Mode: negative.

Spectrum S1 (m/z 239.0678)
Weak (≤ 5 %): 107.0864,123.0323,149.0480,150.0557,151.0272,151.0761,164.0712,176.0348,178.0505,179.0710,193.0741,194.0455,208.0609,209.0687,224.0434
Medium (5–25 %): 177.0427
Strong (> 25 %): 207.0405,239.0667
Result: Ion formula C10H11N2O5-; adduct and structure open. Likely class: Phenols. Confidence 1.00. Retention time: 520 s. CE 35.
Annotated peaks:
239.0667: C10H11N2O5- (precursor)
207.0405: C9H7N2O4- (loss of CH4O)
194.0455: C9H8NO4- (loss of CH3NO)
178.0505: C9H8NO3- (loss of CH3NO2)
177.0427: C9H7NO3-•
176.0348: C9H6NO3- (loss of CH5NO2)
164.0712: C9H10NO2- (loss of CHNO3)
151.0761: C9H11O2- (loss of CN2O3)
150.0557: C8H8NO2- (loss of C2H3NO3)

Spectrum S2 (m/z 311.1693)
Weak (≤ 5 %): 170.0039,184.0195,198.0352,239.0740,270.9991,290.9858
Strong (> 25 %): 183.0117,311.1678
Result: Ion formula C17H27O3S-; adduct and structure open. Likely class: Benzene and substituted derivatives. Confidence 1.00. Retention time: 535 s. CE 35.
Annotated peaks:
311.1678: C17H27O3S- (precursor)
183.0117: C8H7O3S-

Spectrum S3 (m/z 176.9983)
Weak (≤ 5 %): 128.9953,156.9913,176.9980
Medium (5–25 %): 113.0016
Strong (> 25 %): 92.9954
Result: Ion formula C4H2F5O2-; adduct and structure open. Confidence 0.99. Retention time: 706 s. CE 35.
Annotated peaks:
176.9980: C4H2F5O2- (precursor)
113.0016: C3HF4- (loss of CHFO2)
92.9954: C3F3- (loss of CH2F2O2)

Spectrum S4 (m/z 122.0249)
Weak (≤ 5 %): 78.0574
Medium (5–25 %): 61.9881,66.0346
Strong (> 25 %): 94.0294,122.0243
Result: Likely formula C6H5NO2 ([M-H]-, ion C6H4NO2-). Confidence 0.99. Retention time: 799 s. CE 35.
Annotated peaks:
122.0243: C6H4NO2- (precursor)
94.0294: C5H4NO- (loss of CO)
66.0346: C4H4N- (loss of C2O2)
Chance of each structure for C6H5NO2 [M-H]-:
1H-pyrrole-2,5-dicarbaldehyde, O=Cc1ccc(C=O)[nH]1: 11%
1H-pyrrole-2,4-dicarbaldehyde, O=Cc1c[nH]c(C=O)c1: 11%
1H-pyrrole-2,3-dicarbaldehyde, O=Cc1cc[nH]c1C=O: 4%
something else: 74%

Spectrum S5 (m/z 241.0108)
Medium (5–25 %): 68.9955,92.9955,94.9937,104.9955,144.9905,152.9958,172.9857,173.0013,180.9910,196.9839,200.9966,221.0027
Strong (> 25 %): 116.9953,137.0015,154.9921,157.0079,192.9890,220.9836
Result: Ion formula C6H4F7O2-; adduct and structure open. Confidence 0.97. Retention time: 658 s. CE 35.
Annotated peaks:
221.0027: C6H3F6O2- (loss of HF)
196.9839: C4F7O- (loss of C2H4O)
192.9890: C5F7- (loss of CH4O2)
157.0079: C5H2F5- (loss of CH2F2O2)
154.9921: C5F5- (loss of CH4F2O2)
152.9958: C5HF4O- (loss of CH3F3O)
144.9905: C3HF4O2- (loss of C3H3F3)
137.0015: C5HF4-
116.9953: C5F3-
104.9955: C4F3-
92.9955: C3F3-
68.9955: CF3-

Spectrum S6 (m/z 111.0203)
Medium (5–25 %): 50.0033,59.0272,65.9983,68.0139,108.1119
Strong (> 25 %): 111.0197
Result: Likely formula C4H4N2O2 ([M-H]-, ion C4H3N2O2-). Confidence 0.95. Retention time: 746 s. CE 35.
Annotated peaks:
111.0197: C4H3N2O2- (precursor)
68.0139: C3H2NO- (loss of HNCO)
65.9983: C3NO- (loss of CH3NO)
50.0033: C3N- (loss of CH3NO2)
Chance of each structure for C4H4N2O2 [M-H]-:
Uracil, O=c1cc[nH]c(=O)[nH]1: 27%
4-hydroxy-1H-pyrimidin-6-one, O=c1cc(O)nc[nH]1: 7%
Cellocidin, NC(=O)C#CC(N)=O: 6%
something else: 60%

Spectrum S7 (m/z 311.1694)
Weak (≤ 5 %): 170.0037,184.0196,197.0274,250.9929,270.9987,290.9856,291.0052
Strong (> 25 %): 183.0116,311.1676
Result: Likely formula C17H28O3S ([M-H]-, ion C17H27O3S-). Likely class: Benzene and substituted derivatives. Confidence 1.00. Retention time: 502 s. CE 35.
Annotated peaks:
311.1676: C17H27O3S- (precursor)
183.0116: C8H7O3S-
Chance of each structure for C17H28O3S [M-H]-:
4-undecan-6-ylbenzenesulfonic acid, CCCCCC(CCCCC)c1ccc(S(=O)(=O)O)cc1: 7%
4-undecan-3-ylbenzenesulfonic acid, CCCCCCCCC(CC)c1ccc(S(=O)(=O)O)cc1: 4%
C11-LAS, CCCCCCC(CCCC)c1ccc(S(=O)(=O)O)cc1: 3%
something else: 86%

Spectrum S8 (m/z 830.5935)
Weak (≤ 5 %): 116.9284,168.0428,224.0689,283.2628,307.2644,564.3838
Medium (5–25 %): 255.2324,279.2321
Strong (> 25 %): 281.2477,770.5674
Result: Lipid: PC 18:1_18:1 (C44H84NO8P, [M+HCOO]-). Chain lengths come from the fragments; sn-positions and double-bond positions are open. Retention time: 534 s. CE 35.
Annotated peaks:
770.5674: C43H81NO8P- (loss of C2H4O2)
281.2477: C18H33O2-
279.2321: C18H31O2-
255.2324: C16H31O2-

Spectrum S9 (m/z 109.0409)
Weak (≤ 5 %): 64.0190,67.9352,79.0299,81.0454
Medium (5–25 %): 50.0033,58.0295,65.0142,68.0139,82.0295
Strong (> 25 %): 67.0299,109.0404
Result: Likely formula C5H6N2O ([M-H]-, ion C5H5N2O-). Confidence 0.98. Retention time: 740 s. CE 35.
Annotated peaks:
109.0404: C5H5N2O- (precursor)
82.0295: C4H4NO- (loss of HCN)
68.0139: C3H2NO- (loss of C2H3N)
67.0299: C3H3N2- (loss of C2H2O)
65.0142: C3HN2- (loss of C2H4O)
50.0033: C3N- (loss of C2H5NO)
Chance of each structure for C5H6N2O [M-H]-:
N-[(Z)-2-cyanoethenyl]acetamide, CC(=O)NC=CC#N: 31%
N-(1-cyanoethenyl)acetamide, C=C(C#N)NC(C)=O: 12%
1-Acetylimidazole, CC(=O)n1ccnc1: 4%
something else: 53%

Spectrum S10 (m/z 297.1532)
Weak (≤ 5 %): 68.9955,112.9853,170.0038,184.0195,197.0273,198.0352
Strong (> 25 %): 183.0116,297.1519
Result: Likely formula C16H26O3S ([M-H]-, ion C16H25O3S-). Likely class: Benzene and substituted derivatives. Confidence 0.99. Retention time: 714 s. CE 35.
Annotated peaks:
297.1519: C16H25O3S- (precursor)
197.0273: C9H9O3S-
183.0116: C8H7O3S-
Chance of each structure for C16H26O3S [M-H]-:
4-decan-3-ylbenzenesulfonic acid, CCCCCCCC(CC)c1ccc(S(=O)(=O)O)cc1: 16%
4-decan-2-ylbenzenesulfonic acid, CCCCCCCCC(C)c1ccc(S(=O)(=O)O)cc1: 7%
4-decylbenzenesulfonic acid, CCCCCCCCCCc1ccc(S(=O)(=O)O)cc1: 5%
4-decan-5-ylbenzenesulfonic acid, CCCCCC(CCCC)c1ccc(S(=O)(=O)O)cc1: 4%
C10-LAS, CCCCCCC(CCC)c1ccc(S(=O)(=O)O)cc1: 4%
something else: 64%

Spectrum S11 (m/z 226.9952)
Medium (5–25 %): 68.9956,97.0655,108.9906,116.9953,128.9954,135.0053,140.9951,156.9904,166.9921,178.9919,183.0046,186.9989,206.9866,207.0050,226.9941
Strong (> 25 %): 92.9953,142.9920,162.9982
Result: Ion formula C5H2F7O2-; adduct and structure open. Confidence 0.97. Retention time: 666 s. CE 35.
Annotated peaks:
226.9941: C5H2F7O2- (precursor)
183.0046: C4H2F7- (loss of CO2)
162.9982: C4HF6- (loss of CHFO2)
156.9904: C4HF4O2- (loss of CHF3)
142.9920: C4F5- (loss of CH2F2O2)
116.9953: C5F3-
108.9906: C3F3O-
92.9953: C3F3-
68.9956: CF3-

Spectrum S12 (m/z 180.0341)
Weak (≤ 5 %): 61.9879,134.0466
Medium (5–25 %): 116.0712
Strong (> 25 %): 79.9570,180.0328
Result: Likely formula C5H11NO4S ([M-H]-, ion C5H10NO4S-). Confidence 0.99. Retention time: 710 s. CE 35.
Annotated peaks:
180.0328: C5H10NO4S- (precursor)
116.0712: C5H10NO2- (loss of O2S)
Chance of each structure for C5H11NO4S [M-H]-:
CC(C)C(N)C(=O)S(=O)(=O)O (in silico): 14%
diethylamino(oxo)methanesulfonic acid, CCN(CC)C(=O)S(=O)(=O)O: 13%
Acamprosate, CC(=O)NCCCS(=O)(=O)O: 4%
something else: 69%

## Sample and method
Sample origin: Homo sapiens
MS platform: Thermo Orbitrap Fusion Lumos Tribrid
Method: reversed-phase negative mode
Clinical group: leukemia
Material: pre-infusion CD19 CAR-T cells
Sample: outcome: Short term responders; sample source: CAR-T cells
Title: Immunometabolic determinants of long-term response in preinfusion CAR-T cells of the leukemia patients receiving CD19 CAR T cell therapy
